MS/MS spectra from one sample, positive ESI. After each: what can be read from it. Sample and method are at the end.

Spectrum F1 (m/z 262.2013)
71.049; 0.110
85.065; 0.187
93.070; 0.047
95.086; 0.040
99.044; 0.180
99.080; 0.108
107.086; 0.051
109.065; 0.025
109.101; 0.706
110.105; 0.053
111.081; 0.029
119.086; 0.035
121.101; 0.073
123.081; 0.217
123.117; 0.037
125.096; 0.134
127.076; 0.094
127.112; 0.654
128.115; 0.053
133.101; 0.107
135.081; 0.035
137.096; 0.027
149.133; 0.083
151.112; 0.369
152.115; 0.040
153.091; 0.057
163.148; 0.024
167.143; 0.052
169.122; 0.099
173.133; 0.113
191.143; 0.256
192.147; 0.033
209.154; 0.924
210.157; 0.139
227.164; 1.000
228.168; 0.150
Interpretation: Ion C13H28NO4+, likely [M+NH4]+ of C13H24O4; structure open. Elutes at 2.8 min.
Assigned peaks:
71.049 C4H7O+
85.065 C5H9O+
93.070 C7H9+
95.086 C7H11+
99.044 C5H7O2+
99.080 C6H11O+
107.086 C8H11+
109.101 C8H13+
121.101 C9H13+
123.081 C8H11O+
125.096 C8H13O+
127.076 C7H11O2+
127.112 C8H15O+
133.101 C10H13+
149.133 C11H17+
151.112 C10H15O+
167.143 C11H19O+ loss of C2H9NO3
169.122 C10H17O2+ loss of C3H11NO2
173.133 C13H17+ loss of H11NO4
191.143 C13H19O+ loss of H9NO3
209.154 C13H21O2+ loss of 2 H2O + NH3
227.164 C13H23O3+ loss of H2O + NH3
Possible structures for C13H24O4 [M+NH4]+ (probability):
CC(=O)CCC(O)C1(C)CCC(C(C)(C)O)O1 11%
other 89%

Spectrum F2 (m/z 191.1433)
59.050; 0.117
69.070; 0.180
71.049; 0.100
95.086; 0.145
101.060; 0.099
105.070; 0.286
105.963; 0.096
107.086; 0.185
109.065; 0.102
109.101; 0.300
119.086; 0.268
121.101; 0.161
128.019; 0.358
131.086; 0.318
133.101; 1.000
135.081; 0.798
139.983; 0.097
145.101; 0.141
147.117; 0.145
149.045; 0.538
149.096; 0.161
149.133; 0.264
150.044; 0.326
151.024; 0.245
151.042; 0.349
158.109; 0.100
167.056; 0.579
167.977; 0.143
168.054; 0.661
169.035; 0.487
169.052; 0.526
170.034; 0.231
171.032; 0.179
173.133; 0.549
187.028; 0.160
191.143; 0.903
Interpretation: Ion formula C13H19O+; adduct and structure open. Elutes at 2.9 min.
Assigned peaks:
59.050 C3H7O+
69.070 C5H9+
71.049 C4H7O+
95.086 C7H11+ loss of C6H8O
105.070 C8H9+ loss of C5H10O
107.086 C8H11+ loss of C5H8O
109.065 C7H9O+ loss of C6H10
109.101 C8H13+ loss of C5H6O
119.086 C9H11+ loss of C4H8O
121.101 C9H13+ loss of C4H6O
131.086 C10H11+ loss of C3H8O
133.101 C10H13+ loss of C3H6O
135.081 C9H11O+ loss of C4H8
145.101 C11H13+ loss of C2H6O
147.117 C11H15+ loss of C2H4O
149.096 C10H13O+ loss of C3H6
149.133 C11H17+ loss of C2H2O
158.109 C12H14+•
173.133 C13H17+ loss of H2O
191.143 precursor
Possible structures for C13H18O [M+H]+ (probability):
4-(2,6,6-trimethylcyclohex-2-en-1-ylidene)but-3-en-2-one, CC(=O)C=C=C1C(C)=CCCC1(C)C 13%
4-(2,4,4-trimethylcyclohexa-1,5-dien-1-yl)but-3-en-2-one, CC(=O)C=CC1=C(C)CC(C)(C)C=C1 5%
other 82%

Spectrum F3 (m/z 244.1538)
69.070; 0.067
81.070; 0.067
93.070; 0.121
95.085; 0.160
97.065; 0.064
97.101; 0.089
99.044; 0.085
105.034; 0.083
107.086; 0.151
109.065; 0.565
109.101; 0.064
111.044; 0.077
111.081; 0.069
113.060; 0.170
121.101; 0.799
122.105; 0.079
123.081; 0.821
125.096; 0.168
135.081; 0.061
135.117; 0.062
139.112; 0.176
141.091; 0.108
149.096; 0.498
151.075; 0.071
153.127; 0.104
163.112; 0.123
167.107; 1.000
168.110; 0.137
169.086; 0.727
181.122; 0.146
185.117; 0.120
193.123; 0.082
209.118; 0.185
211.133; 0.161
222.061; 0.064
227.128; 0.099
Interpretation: Ion C12H22NO4+, likely [M+NH4]+ of C12H18O4; structure open. Elutes at 2.9 min.
Assigned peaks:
69.070 C5H9+
81.070 C6H9+
93.070 C7H9+
95.085 C7H11+
97.065 C6H9O+
97.101 C7H13+
99.044 C5H7O2+
105.034 C7H5O+
107.086 C8H11+
109.065 C7H9O+
109.101 C8H13+
111.044 C6H7O2+
111.081 C7H11O+
113.060 C6H9O2+
121.101 C9H13+
123.081 C8H11O+
125.096 C8H13O+
135.081 C9H11O+
135.117 C10H15+
139.112 C9H15O+
141.091 C8H13O2+
149.096 C10H13O+ loss of C2H9NO3
151.075 C9H11O2+ loss of C3H11NO2
153.127 C10H17O+ loss of C2H5NO3
163.112 C11H15O+ loss of CH7NO3
167.107 C10H15O2+ loss of C2H7NO2
169.086 C9H13O3+ loss of C3H9NO
181.122 C11H17O2+ loss of CH5NO2
185.117 C10H17O3+ loss of C2H5NO
209.118 C12H17O3+ loss of H2O + NH3
227.128 C12H19O4+ loss of NH3

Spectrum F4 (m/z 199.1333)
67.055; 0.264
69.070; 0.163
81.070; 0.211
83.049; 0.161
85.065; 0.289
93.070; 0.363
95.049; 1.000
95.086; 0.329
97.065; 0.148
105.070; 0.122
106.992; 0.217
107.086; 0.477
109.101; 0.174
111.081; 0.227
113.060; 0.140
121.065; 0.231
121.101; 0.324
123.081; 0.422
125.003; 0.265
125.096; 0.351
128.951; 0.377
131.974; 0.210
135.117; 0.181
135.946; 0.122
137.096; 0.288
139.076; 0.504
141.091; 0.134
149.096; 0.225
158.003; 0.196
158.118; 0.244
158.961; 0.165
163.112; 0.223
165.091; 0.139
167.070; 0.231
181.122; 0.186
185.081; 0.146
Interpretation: Ion C11H19O3+, likely [M+H]+ of C11H18O3; structure open. Elutes at 2.9 min.
Assigned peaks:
67.055 C5H7+
69.070 C5H9+
81.070 C6H9+
83.049 C5H7O+
85.065 C5H9O+
93.070 C7H9+
95.049 C6H7O+
95.086 C7H11+
97.065 C6H9O+
105.070 C8H9+ loss of C3H10O3
107.086 C8H11+ loss of C3H8O3
109.101 C8H13+ loss of C3H6O3
111.081 C7H11O+ loss of C4H8O2
113.060 C6H9O2+ loss of C5H10O
121.065 C8H9O+ loss of C3H10O2
121.101 C9H13+ loss of C2H6O3
123.081 C8H11O+ loss of C3H8O2
125.096 C8H13O+ loss of C3H6O2
135.117 C10H15+ loss of CH2O2 + H2O
137.096 C9H13O+ loss of C2H6O2
139.076 C8H11O2+ loss of C3H8O
141.091 C8H13O2+ loss of C3H6O
149.096 C10H13O+ loss of CH6O2
163.112 C11H15O+ loss of 2 H2O
165.091 C10H13O2+ loss of CH6O
181.122 C11H17O2+ loss of H2O

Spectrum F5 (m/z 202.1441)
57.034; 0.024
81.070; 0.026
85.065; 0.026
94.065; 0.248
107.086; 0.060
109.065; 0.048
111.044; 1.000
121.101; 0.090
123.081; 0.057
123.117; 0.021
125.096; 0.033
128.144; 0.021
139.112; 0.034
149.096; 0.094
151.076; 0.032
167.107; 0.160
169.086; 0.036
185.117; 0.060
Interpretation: Ion formula C10H20NO3+; adduct and structure open. Elutes at 3.0 min.
Assigned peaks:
107.086 C8H11+ loss of C2H9NO3
109.065 C7H9O+ loss of C3H11NO2
111.044 C6H7O2+ loss of C4H13NO
121.101 C9H13+ loss of CH7NO3
123.081 C8H11O+ loss of C2H9NO2
149.096 C10H13O+ loss of 2 H2O + NH3
167.107 C10H15O2+ loss of H2O + NH3
185.117 C10H17O3+ loss of NH3

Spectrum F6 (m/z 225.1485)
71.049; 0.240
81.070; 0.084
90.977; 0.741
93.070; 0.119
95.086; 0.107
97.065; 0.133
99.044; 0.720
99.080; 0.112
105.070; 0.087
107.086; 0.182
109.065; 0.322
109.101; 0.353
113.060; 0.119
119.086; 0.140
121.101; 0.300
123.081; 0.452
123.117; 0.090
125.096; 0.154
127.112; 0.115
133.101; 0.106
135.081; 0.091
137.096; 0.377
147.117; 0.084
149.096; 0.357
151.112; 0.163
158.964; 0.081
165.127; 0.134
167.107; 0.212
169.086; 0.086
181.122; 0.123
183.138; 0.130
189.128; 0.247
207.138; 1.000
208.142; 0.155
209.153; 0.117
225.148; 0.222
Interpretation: Ion C13H21O3+, likely [M+H]+ of C13H20O3; structure open. Elutes at 3.0 min.
Assigned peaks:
71.049 C4H7O+
81.070 C6H9+
93.070 C7H9+
95.086 C7H11+
97.065 C6H9O+
99.044 C5H7O2+
99.080 C6H11O+
105.070 C8H9+
107.086 C8H11+
109.065 C7H9O+
109.101 C8H13+
113.060 C6H9O2+
119.086 C9H11+
121.101 C9H13+
123.081 C8H11O+
123.117 C9H15+
125.096 C8H13O+
127.112 C8H15O+ loss of C5H6O2
133.101 C10H13+ loss of C3H8O3
135.081 C9H11O+ loss of C4H10O2
137.096 C9H13O+ loss of C4H8O2
147.117 C11H15+ loss of C2H6O3
149.096 C10H13O+ loss of C3H8O2
151.112 C10H15O+ loss of C3H6O2
165.127 C11H17O+ loss of C2H4O2
167.107 C10H15O2+ loss of C3H6O
169.086 C9H13O3+ loss of C4H8
181.122 C11H17O2+ loss of C2H4O
183.138 C11H19O2+ loss of C2H2O
189.128 C13H17O+ loss of 2 H2O
207.138 C13H19O2+ loss of H2O
225.148 precursor

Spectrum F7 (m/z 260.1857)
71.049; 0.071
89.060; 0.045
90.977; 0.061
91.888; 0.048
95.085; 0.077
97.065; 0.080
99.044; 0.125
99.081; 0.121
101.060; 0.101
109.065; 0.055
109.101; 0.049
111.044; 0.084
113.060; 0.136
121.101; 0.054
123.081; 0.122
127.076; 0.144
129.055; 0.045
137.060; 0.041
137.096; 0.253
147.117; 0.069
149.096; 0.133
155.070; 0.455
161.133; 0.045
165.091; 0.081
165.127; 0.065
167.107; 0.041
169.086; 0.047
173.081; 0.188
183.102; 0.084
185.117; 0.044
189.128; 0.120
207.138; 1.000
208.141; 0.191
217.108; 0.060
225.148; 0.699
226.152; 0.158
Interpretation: Ion C13H26NO4+, likely [M+NH4]+ of C13H22O4; structure open. Elutes at 3.0 min.
Assigned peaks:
71.049 C4H7O+
89.060 C4H9O2+
95.085 C7H11+
97.065 C6H9O+
99.044 C5H7O2+
99.081 C6H11O+
101.060 C5H9O2+
109.065 C7H9O+
109.101 C8H13+
111.044 C6H7O2+
113.060 C6H9O2+
121.101 C9H13+
123.081 C8H11O+
127.076 C7H11O2+
129.055 C6H9O3+
137.060 C8H9O2+
137.096 C9H13O+
147.117 C11H15+
149.096 C10H13O+
161.133 C12H17+ loss of CH9NO4
165.091 C10H13O2+ loss of C3H13NO2
165.127 C11H17O+ loss of C2H9NO3
167.107 C10H15O2+ loss of C3H11NO2
173.081 C8H13O4+ loss of C5H13N
183.102 C10H15O3+ loss of C3H11NO
185.117 C10H17O3+ loss of C3H9NO
189.128 C13H17O+ loss of H9NO3
207.138 C13H19O2+ loss of 2 H2O + NH3
225.148 C13H21O3+ loss of H2O + NH3

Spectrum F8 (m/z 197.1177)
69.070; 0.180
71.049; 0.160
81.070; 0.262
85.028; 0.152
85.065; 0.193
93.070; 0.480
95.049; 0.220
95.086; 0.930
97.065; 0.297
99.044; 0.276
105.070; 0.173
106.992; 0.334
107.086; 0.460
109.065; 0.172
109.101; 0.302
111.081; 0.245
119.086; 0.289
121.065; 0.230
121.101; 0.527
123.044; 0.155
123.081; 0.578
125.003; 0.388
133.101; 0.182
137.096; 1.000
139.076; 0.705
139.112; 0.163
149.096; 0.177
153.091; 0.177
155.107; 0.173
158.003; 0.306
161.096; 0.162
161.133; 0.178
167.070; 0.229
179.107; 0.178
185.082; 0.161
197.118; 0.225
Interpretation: Ion formula C11H17O3+; adduct and structure open. Elutes at 3.0 min.
Assigned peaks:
69.070 C5H9+
71.049 C4H7O+
81.070 C6H9+
85.028 C4H5O2+
85.065 C5H9O+
93.070 C7H9+
95.049 C6H7O+
95.086 C7H11+
97.065 C6H9O+
99.044 C5H7O2+ loss of C6H10O
105.070 C8H9+ loss of C3H8O3
107.086 C8H11+ loss of C3H6O3
109.065 C7H9O+ loss of C4H8O2
109.101 C8H13+ loss of C3H4O3
111.081 C7H11O+ loss of C4H6O2
119.086 C9H11+ loss of C2H6O3
121.065 C8H9O+ loss of C3H8O2
121.101 C9H13+ loss of C2H4O3
123.044 C7H7O2+ loss of C4H10O
123.081 C8H11O+ loss of C3H6O2
133.101 C10H13+ loss of CH2O2 + H2O
137.096 C9H13O+ loss of C2H4O2
139.076 C8H11O2+ loss of C3H6O
139.112 C9H15O+ loss of C2H2O2
149.096 C10H13O+ loss of CH4O2
153.091 C9H13O2+ loss of C2H4O
155.107 C9H15O2+ loss of C2H2O
161.096 C11H13O+ loss of 2 H2O
167.070 C9H11O3+ loss of C2H6
179.107 C11H15O2+ loss of H2O
197.118 precursor

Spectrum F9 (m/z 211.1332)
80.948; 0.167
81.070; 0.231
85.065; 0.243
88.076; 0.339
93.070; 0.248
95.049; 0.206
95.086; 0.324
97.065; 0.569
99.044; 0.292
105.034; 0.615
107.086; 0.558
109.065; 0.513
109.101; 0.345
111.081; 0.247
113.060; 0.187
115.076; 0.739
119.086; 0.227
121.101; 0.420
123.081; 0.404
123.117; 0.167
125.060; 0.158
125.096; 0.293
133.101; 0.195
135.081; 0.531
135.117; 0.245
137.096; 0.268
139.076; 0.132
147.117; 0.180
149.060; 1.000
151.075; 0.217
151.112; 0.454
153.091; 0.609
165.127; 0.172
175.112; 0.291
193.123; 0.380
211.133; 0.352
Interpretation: Ion C12H19O3+, likely [M+H]+ of C12H18O3; structure open. Elutes at 3.0 min.
Assigned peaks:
81.070 C6H9+
85.065 C5H9O+
93.070 C7H9+
95.049 C6H7O+
95.086 C7H11+
97.065 C6H9O+
99.044 C5H7O2+
105.034 C7H5O+
107.086 C8H11+
109.065 C7H9O+
109.101 C8H13+
111.081 C7H11O+
113.060 C6H9O2+ loss of C6H10O
115.076 C6H11O2+ loss of C6H8O
119.086 C9H11+ loss of C3H8O3
121.101 C9H13+ loss of C3H6O3
123.081 C8H11O+ loss of C4H8O2
123.117 C9H15+ loss of C3H4O3
125.060 C7H9O2+ loss of C5H10O
125.096 C8H13O+ loss of C4H6O2
133.101 C10H13+ loss of C2H6O3
135.081 C9H11O+ loss of C3H8O2
135.117 C10H15+ loss of C2H4O3
137.096 C9H13O+ loss of C3H6O2
139.076 C8H11O2+ loss of C4H8O
147.117 C11H15+ loss of CH2O2 + H2O
149.060 C9H9O2+ loss of C3H10O
151.075 C9H11O2+ loss of C3H8O
151.112 C10H15O+ loss of C2H4O2
153.091 C9H13O2+ loss of C3H6O
165.127 C11H17O+ loss of CH2O2
175.112 C12H15O+ loss of 2 H2O
193.123 C12H17O2+ loss of H2O
211.133 precursor

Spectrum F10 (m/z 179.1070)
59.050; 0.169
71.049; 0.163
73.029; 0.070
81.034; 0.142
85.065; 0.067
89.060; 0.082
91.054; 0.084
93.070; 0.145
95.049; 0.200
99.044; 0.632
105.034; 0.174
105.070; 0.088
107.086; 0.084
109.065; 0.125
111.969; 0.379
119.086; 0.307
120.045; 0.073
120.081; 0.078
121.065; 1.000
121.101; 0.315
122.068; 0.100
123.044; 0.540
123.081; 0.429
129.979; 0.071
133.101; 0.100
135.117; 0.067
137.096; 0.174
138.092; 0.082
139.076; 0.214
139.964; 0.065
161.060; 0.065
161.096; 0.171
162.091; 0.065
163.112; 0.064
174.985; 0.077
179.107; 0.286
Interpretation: Ion formula C11H15O2+; adduct and structure open. Elutes at 3.1 min.
Assigned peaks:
59.050 C3H7O+
71.049 C4H7O+
73.029 C3H5O2+
81.034 C5H5O+ loss of C6H10O
85.065 C5H9O+ loss of C6H6O
91.054 C7H7+ loss of C4H8O2
93.070 C7H9+ loss of C4H6O2
95.049 C6H7O+ loss of C5H8O
99.044 C5H7O2+ loss of C6H8
105.034 C7H5O+ loss of C4H10O
105.070 C8H9+ loss of C3H6O2
107.086 C8H11+ loss of C3H4O2
109.065 C7H9O+ loss of C4H6O
119.086 C9H11+ loss of C2H4O2
121.065 C8H9O+ loss of C3H6O
121.101 C9H13+ loss of C2H2O2
123.044 C7H7O2+ loss of C4H8
123.081 C8H11O+ loss of C3H4O
133.101 C10H13+ loss of CH2O2
135.117 C10H15+ loss of CO2
137.096 C9H13O+ loss of C2H2O
139.076 C8H11O2+ loss of C3H4
161.096 C11H13O+ loss of H2O
179.107 precursor

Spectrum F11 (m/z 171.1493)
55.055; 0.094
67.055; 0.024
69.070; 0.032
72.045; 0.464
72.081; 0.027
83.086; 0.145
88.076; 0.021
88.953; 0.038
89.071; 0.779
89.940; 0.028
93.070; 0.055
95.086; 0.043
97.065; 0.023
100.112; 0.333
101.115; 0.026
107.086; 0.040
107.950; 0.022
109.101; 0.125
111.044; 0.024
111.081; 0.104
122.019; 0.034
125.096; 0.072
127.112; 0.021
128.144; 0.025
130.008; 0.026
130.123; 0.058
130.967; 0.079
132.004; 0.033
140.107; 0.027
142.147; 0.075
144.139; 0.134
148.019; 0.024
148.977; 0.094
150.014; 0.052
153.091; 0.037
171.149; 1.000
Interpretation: Ion C9H19N2O+, likely [M+H]+ of C9H18N2O; structure open. Elutes at 3.1 min.
Assigned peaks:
55.055 C4H7+
69.070 C5H9+
72.045 C3H6NO+ loss of C6H13N
83.086 C6H11+ loss of C3H8N2O
89.071 C3H9N2O+ loss of C6H10
93.070 C7H9+ loss of C2H10N2O
95.086 C7H11+ loss of C2H8N2O
100.112 C6H14N+ loss of C3H5NO
107.086 C8H11+ loss of CH8N2O
109.101 C8H13+ loss of CH6N2O
111.081 C7H11O+ loss of C2H8N2
125.096 C8H13O+ loss of CH6N2
130.123 C7H16NO+ loss of C2H3N
144.139 C8H18NO+ loss of HCN
171.149 precursor
Possible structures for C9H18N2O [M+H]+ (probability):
3-Cyclohexyl-1,1-dimethylurea, CN(C)C(=O)NC1CCCCC1 25%
other 75%

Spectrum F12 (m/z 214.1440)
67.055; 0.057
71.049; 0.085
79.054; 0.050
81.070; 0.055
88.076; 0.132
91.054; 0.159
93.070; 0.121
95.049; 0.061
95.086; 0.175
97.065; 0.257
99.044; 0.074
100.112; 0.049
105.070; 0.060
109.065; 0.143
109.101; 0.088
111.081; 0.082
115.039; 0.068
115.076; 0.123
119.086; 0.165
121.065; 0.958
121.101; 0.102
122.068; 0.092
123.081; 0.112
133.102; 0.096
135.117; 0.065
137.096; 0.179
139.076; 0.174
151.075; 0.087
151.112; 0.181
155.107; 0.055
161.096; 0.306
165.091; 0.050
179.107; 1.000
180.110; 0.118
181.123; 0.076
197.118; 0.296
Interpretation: Ion C11H20NO3+, likely [M+NH4]+ of C11H16O3; structure open. Elutes at 3.1 min.
Assigned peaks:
67.055 C5H7+
71.049 C4H7O+
79.054 C6H7+
81.070 C6H9+
91.054 C7H7+
93.070 C7H9+
95.049 C6H7O+
95.086 C7H11+
97.065 C6H9O+
99.044 C5H7O2+
105.070 C8H9+
109.065 C7H9O+
109.101 C8H13+
111.081 C7H11O+
115.039 C5H7O3+ loss of C6H13N
115.076 C6H11O2+ loss of C5H9NO
119.086 C9H11+ loss of C2H9NO3
121.065 C8H9O+ loss of C3H11NO2
121.101 C9H13+ loss of C2H7NO3
123.081 C8H11O+ loss of C3H9NO2
133.102 C10H13+ loss of CH7NO3
135.117 C10H15+ loss of CH5NO3
137.096 C9H13O+ loss of C2H7NO2
139.076 C8H11O2+ loss of C3H9NO
151.075 C9H11O2+ loss of C2H9NO
151.112 C10H15O+ loss of CH5NO2
155.107 C9H15O2+ loss of C2H5NO
161.096 C11H13O+ loss of 2 H2O + NH3
165.091 C10H13O2+ loss of CH7NO
179.107 C11H15O2+ loss of H2O + NH3
197.118 C11H17O3+ loss of NH3

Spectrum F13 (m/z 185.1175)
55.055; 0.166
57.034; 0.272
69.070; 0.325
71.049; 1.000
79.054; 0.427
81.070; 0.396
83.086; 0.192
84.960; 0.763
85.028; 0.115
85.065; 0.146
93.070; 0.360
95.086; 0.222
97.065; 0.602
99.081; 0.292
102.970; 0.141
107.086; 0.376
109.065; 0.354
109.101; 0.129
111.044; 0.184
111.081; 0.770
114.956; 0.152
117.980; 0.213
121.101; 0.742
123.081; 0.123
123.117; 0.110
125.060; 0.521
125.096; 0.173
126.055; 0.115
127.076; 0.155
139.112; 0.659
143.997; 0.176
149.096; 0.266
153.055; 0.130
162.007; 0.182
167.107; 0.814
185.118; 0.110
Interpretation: Ion formula C10H17O3+; adduct and structure open. Elutes at 3.1 min.
Assigned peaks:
55.055 C4H7+
57.034 C3H5O+
69.070 C5H9+
71.049 C4H7O+
79.054 C6H7+
81.070 C6H9+
83.086 C6H11+
85.028 C4H5O2+
85.065 C5H9O+
93.070 C7H9+ loss of C3H8O3
95.086 C7H11+ loss of C3H6O3
97.065 C6H9O+ loss of C4H8O2
99.081 C6H11O+ loss of C4H6O2
107.086 C8H11+ loss of C2H6O3
109.065 C7H9O+ loss of C3H8O2
109.101 C8H13+ loss of C2H4O3
111.044 C6H7O2+ loss of C4H10O
111.081 C7H11O+ loss of C3H6O2
121.101 C9H13+ loss of CH2O2 + H2O
123.081 C8H11O+ loss of C2H6O2
123.117 C9H15+ loss of CH2O3
125.060 C7H9O2+ loss of C3H8O
125.096 C8H13O+ loss of C2H4O2
127.076 C7H11O2+ loss of C3H6O
139.112 C9H15O+ loss of CH2O2
149.096 C10H13O+ loss of 2 H2O
167.107 C10H15O2+ loss of H2O
185.118 precursor

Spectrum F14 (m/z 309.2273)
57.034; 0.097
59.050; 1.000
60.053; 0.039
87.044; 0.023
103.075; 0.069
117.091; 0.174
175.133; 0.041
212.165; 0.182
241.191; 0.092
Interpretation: Ion C15H33O6+, likely [M+H]+ of C15H32O6; structure open. Likely class: Organooxygen compounds. Elutes at 3.1 min.
Assigned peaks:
57.034 C3H5O+
59.050 C3H7O+
103.075 C5H11O2+
117.091 C6H13O2+
175.133 C9H19O3+
Possible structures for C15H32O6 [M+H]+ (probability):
PPG (5), CC(O)COC(C)COC(C)COC(C)COC(C)CO 28%
CC(O)COCC(C)OC(C)COCC(C)OC(C)CO 8%
CC(O)COC(C)COCC(C)OCC(C)OCC(C)O 4%
OCCCOCCCOCCCOCCCOCCCO 3%
other 57%

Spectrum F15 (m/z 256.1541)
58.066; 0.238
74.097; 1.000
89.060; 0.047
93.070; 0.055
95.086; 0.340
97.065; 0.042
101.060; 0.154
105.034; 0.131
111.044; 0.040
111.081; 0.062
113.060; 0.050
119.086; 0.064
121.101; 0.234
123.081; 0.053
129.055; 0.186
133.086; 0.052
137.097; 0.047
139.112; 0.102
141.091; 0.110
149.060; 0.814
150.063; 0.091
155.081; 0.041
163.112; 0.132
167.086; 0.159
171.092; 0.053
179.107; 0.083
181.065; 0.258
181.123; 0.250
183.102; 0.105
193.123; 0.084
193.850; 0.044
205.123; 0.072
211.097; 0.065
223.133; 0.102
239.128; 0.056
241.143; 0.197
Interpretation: Ion formula C13H22NO4+; adduct and structure open. Likely class: Benzene and substituted derivatives. Elutes at 3.2 min.
Assigned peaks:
89.060 C4H9O2+
93.070 C7H9+
95.086 C7H11+
97.065 C6H9O+
101.060 C5H9O2+
105.034 C7H5O+
111.044 C6H7O2+
111.081 C7H11O+
113.060 C6H9O2+
119.086 C9H11+
121.101 C9H13+
123.081 C8H11O+
129.055 C6H9O3+
133.086 C6H13O3+
137.097 C9H13O+
139.112 C9H15O+
141.091 C8H13O2+
163.112 C11H15O+ loss of C2H7NO3
167.086 C13H11+ loss of H11NO4
179.107 C11H15O2+ loss of C2H7NO2
181.123 C11H17O2+ loss of C2H5NO2
183.102 C10H15O3+ loss of C3H7NO
193.123 C12H17O2+ loss of CH5NO2
211.097 C11H15O4+ loss of C2H7N
239.128 C13H19O4+ loss of NH3

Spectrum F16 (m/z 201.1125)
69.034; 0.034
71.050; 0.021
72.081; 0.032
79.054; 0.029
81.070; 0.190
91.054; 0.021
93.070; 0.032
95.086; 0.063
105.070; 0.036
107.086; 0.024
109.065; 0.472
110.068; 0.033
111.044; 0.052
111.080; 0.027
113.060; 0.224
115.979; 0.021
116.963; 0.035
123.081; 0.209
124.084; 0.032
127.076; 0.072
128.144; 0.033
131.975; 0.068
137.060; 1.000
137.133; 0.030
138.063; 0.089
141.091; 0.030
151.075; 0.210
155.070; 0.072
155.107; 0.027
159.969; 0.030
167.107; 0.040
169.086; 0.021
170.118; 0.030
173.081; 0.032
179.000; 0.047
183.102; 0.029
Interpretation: Ion formula C10H17O4+; adduct and structure open. Elutes at 3.2 min.
Assigned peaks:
81.070 C6H9+
95.086 C7H11+
109.065 C7H9O+ loss of C3H8O3
111.044 C6H7O2+ loss of C4H10O2
113.060 C6H9O2+ loss of C4H8O2
123.081 C8H11O+ loss of C2H6O3
127.076 C7H11O2+ loss of C3H6O2
137.060 C8H9O2+ loss of C2H8O2
151.075 C9H11O2+ loss of CH6O2
155.070 C8H11O3+ loss of C2H6O

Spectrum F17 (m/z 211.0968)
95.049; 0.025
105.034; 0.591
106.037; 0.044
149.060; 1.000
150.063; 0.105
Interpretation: Ion C11H15O4+, likely [M+H]+ of C11H14O4; structure open. Likely class: Benzene and substituted derivatives. Elutes at 3.3 min.
Assigned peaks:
105.034 C7H5O+
149.060 C9H9O2+ loss of C2H6O2
Possible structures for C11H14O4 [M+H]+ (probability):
2-(2-Hydroxyethoxy)ethyl benzoate, O=C(OCCOCCO)c1ccccc1 54%
other 46%

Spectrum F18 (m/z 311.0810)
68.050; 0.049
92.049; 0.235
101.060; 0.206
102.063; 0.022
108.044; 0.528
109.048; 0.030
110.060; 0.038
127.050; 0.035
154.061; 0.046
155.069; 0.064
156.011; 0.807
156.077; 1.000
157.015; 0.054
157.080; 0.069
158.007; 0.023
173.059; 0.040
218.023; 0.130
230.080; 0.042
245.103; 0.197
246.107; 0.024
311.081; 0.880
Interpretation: [M+H]+, C12H14N4O4S, COc1cc(NS(=O)(=O)c2ccc(N)cc2)nc(OC)n1, Sulfadimethoxine [level 2] Ambiguous: Sulfadoxine (COc1ncnc(NS(=O)(=O)c2ccc(N)cc2)c1OC) fits too. (Benzenoids / Benzene and substituted derivatives). Elutes at 3.4 min.
Assigned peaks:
68.050 C4H6N+
92.049 C6H6N+
108.044 C6H6NO+
110.060 C6H8NO+
127.050 C5H7N2O2+
154.061 C6H8N3O2+
156.011 C6H6NO2S+
156.077 C6H10N3O2+
218.023 C6H8N3O4S+ loss of C6H7N
245.103 C12H13N4O2+ loss of H2O2S
311.081 precursor

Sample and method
Run details: blank or medium control
